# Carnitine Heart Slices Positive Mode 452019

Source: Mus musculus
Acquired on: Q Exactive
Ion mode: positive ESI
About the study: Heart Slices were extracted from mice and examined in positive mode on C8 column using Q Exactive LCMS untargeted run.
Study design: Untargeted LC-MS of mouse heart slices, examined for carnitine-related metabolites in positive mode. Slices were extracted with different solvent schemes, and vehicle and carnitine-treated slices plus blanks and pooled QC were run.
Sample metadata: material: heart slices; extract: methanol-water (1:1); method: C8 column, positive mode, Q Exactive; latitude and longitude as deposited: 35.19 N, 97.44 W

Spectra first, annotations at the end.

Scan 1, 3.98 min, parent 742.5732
strong (>30%): 184.0733 [C5H15NO4P+]
medium (5-30%): 601.5186 [C39H69O4+] 125.0000 [C2H6O4P+] 95.0859 [C7H11+] 86.0969 [C5H12N+] 81.0704 [C6H9+] 67.0549 [C5H7+] 60.0815 [C3H10N+]
weak (<5%): 603.5344 602.5239 600.5068 185.0769 104.1073 98.9845 93.0702 91.0547 79.0548 71.0736 69.0705 57.0706 55.0550
Scan 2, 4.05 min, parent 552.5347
strong (>30%): 550.6293 264.2683 [C18H34N+] 250.2524 [C17H32N+] 82.0657 [C5H8N+] 57.0706 [C4H9+]
medium (5-30%): 535.5306 534.5230 311.2942 [C20H39O2+] 282.2789 [C18H36NO+] 270.2795 [C17H36NO+] 265.2711 251.2563 184.0736 109.1014 [C8H13+] 102.0919 [C5H12NO+] 96.0813 [C6H10N+] 95.0859 [C7H11+] 93.0704 [C7H9+] 88.0762 [C4H10NO+] 86.0970 85.1017 [C6H13+] 83.0861 [C6H11+] 81.0703 [C6H9+] 71.0862 [C5H11+] 70.0658 [C4H8N+] 69.0706 [C5H9+] 67.0550 [C5H7+] 58.0659 [C3H8N+] 56.0503 [C3H6N+] 55.0550 [C4H7+]
weak (<5%): 458.0404 298.3454 283.2619 97.1010 [C7H13+] 91.0544 79.0548 [C6H7+]
Scan 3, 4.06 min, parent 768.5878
strong (>30%): 184.0733 [C5H15NO4P+]
medium (5-30%): 627.5333 124.9999 [C2H6O4P+] 95.0859 [C7H11+] 91.0547 [C7H7+] 86.0969 [C5H12N+] 67.0549 [C5H7+] 60.0815 [C3H10N+]
weak (<5%): 628.5364 626.5215 625.5153 341.3044 [C21H41O3+] 185.0769 119.0856 105.0702 104.1073 98.9845 93.0703 81.0704 [C6H9+] 79.0548 71.0861 71.0736 69.0705 57.0706 [C4H9+] 55.0550
Scan 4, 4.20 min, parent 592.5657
strong (>30%): 262.2526 [C18H32N+]
medium (5-30%): 574.5558 [C38H72NO2+] 280.2632 [C18H34NO+] 263.2561 250.2528 [C17H32N+] 82.0657 [C5H8N+] 81.0704 [C6H9+] 67.0549 [C5H7+]
weak (<5%): 575.5591 556.5447 184.0734 109.1014 100.1126 96.0812 [C6H10N+] 95.0860 [C7H11+] 93.0704 91.0547 83.0861 79.0548 [C6H7+] 69.0705 57.0707 56.0502 [C3H6N+] 55.0549 [C4H7+]
Scan 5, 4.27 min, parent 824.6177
strong (>30%): 184.0734 [C5H15NO4P+] 86.0969 [C5H12N+]
medium (5-30%): 185.0770 125.0000 [C2H6O4P+] 60.0815 [C3H10N+]
weak (<5%): 104.1074 98.9846 87.1001 71.0736
Scan 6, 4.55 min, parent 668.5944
strong (>30%): 668.5966 [precursor] 311.2941 [C20H39O2+] 283.2626 [C18H35O2+]
medium (5-30%): 312.2988 184.0733 95.0858 [C7H11+] 71.0862 [C5H11+] 57.0707 [C4H9+]
weak (<5%): 546.2701 284.2662 264.2667 124.9998 86.0967 [C5H12N+] 85.1015 [C6H13+] 83.0859 [C6H11+] 81.0703 [C6H9+] 79.0548 73.0289 [C3H5O2+] 69.0706 [C5H9+] 67.0548 [C5H7+] 59.0552 55.0551 [C4H7+]
Scan 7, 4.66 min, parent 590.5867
strong (>30%): 264.2683 [C18H34N+]
medium (5-30%): 590.5885 [precursor] 282.2788 [C18H36NO+] 265.2718 262.2527 [C18H32N+] 252.2684 [C17H34N+] 250.2528 [C17H32N+] 96.0812 [C6H10N+] 95.0860 [C7H11+] 82.0656 [C5H8N+] 81.0704 [C6H9+] 79.0548 [C6H7+] 67.0549 [C5H7+] 56.0502 [C3H6N+]
weak (<5%): 572.5789 251.2558 109.1013 93.0704 [C7H9+] 83.0862 71.0861 69.0706 57.0706 [C4H9+] 55.0550
Scan 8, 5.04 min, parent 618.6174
strong (>30%): 264.2682 [C18H34N+]
medium (5-30%): 618.6171 [precursor] 282.2787 [C18H36NO+] 265.2716 262.2525 [C18H32N+] 252.2682 [C17H34N+] 95.0860 [C7H11+] 82.0656 [C5H8N+] 81.0704 [C6H9+] 67.0549 [C5H7+] 56.0502 [C3H6N+]
weak (<5%): 354.3727 283.2813 250.2522 107.0857 96.0811 [C6H10N+] 93.0703 [C7H9+] 79.0548 [C6H7+] 69.0704 57.0707 55.0550
Scan 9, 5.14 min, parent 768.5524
strong (>30%): 628.5367 627.5336 [C41H71O4+] 341.3042 184.0733 [C5H15NO4P+] 95.0859 [C7H11+] 91.0547 [C7H7+] 86.0969 [C5H12N+] 81.0704 [C6H9+] 79.0548 [C6H7+] 71.0862 [C5H11+] 67.0549 [C5H7+] 57.0706 [C4H9+]
medium (5-30%): 629.5445 626.5210 493.3880 [C30H53O5+] 342.3086 203.1795 [C15H23+] 133.1011 [C10H13+] 131.0855 [C10H11+] 129.0702 [C10H9+] 124.9999 [C2H6O4P+] 123.1166 [C9H15+] 121.1017 [C9H13+] 120.9664 119.0857 [C9H11+] 117.0698 [C9H9+] 109.1014 [C8H13+] 107.0857 [C8H11+] 105.0702 [C8H9+] 97.1016 [C7H13+] 93.0703 [C7H9+] 85.1017 [C6H13+] 83.0861 [C6H11+] 69.8822 69.0706 [C5H9+] 55.0550 [C4H7+]
Scan 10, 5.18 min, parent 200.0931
strong (>30%): 200.0928 [precursor] 161.0822 [C8H9N4+] 160.0740 [C8H8N4+•] 120.0557 [C6H6N3+] 91.0546 [C7H7+]
medium (5-30%): 179.0925 175.0975 173.0821 [C9H9N4+] 162.0899 160.0869 [C9H10N3+] 159.0665 [C8H7N4+] 158.0711 [C9H8N3+] 153.1133 146.0712 [C8H8N3+] 136.0505 134.0713 [C7H8N3+] 133.0633 [C7H7N3+•] 132.0558 [C7H6N3+] 122.0716 [C6H8N3+] 121.0638 [C6H7N3+•] 119.0606 [C7H7N2+] 118.0401 [C6H4N3+] 110.0715 107.0607 [C6H7N2+] 95.0607 [C5H7N2+] 93.0451 [C5H5N2+] 85.0765 81.0704 81.0453 [C4H5N2+] 79.0297 [C4H3N2+] 74.0970 70.0658 69.0705 68.0503 [C4H6N+] 66.0345 [C4H4N+] 56.0502 [C3H6N+]
Scan 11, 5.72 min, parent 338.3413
strong (>30%): 338.3414 [precursor] 290.8781 290.8483 274.8631 272.8654 232.8700 218.8682 171.8781 109.1016 [C8H13+] 97.1014 [C7H13+] 95.0860 [C7H11+] 93.0703 [C7H9+] 91.0545 [C7H7+] 83.0861 [C6H11+] 81.0704 [C6H9+] 79.0548 [C6H7+] 71.0861 [C5H11+] 69.0705 [C5H9+] 67.0549 [C5H7+] 57.0706 [C4H9+] 55.0550 [C4H7+]
medium (5-30%): 321.3156 [C22H41O+] 295.8816 292.8448 255.8862 206.8909 188.8807 135.8571 123.1169 [C9H15+] 107.0857 [C8H11+] 86.0968 85.1018 [C6H13+] 81.0341 [C5H5O+] 59.9309 57.9355 57.0342 [C3H5O+]

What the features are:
1 (742.5732): Lipid: PC O-34:3 (C42H80NO7P, [M+H]+).
2 (552.5347): Fragments are those of a ceramide. Mass fits Cer 35:1;O2, C35H69NO3, as [M+H]+.
3 (768.5878): [M+H]+ of PC O-36:4, C44H82NO7P (rule-based lipid annotation).
4 (592.5657): C38H74NO3+; most likely C38H73NO3 as [M+H]+. No structure assigned. Likely class: Fatty Acyls.
5 (824.6177): The ion is C47H87NO8P+. Likely class: Glycerophospholipids.
6 (668.5944): Lipid Cer 42:3;O2 (C42H79NO3, [M+Na]+); chains and positions are not fixed. Another ion of the same compound would help confirm this. Estimated probability 0.92.
7 (590.5867): ceramide; Cer 18:1;O2/21:0; C39H77NO3; [M+H-H2O]+.
8 (618.6174): Fragments are those of a ceramide. Mass fits Cer 18:1;O2/23:0, C41H81NO3, as [M+H-H2O]+.
9 (768.5524): The ion is C43H79NO8P+. Likely class: Glycerophospholipids.
10 (200.0931): Ion formula probably C10H10N5+. Another ion of the same compound would help confirm this.
11 (338.3413): The ion is C22H44NO+.
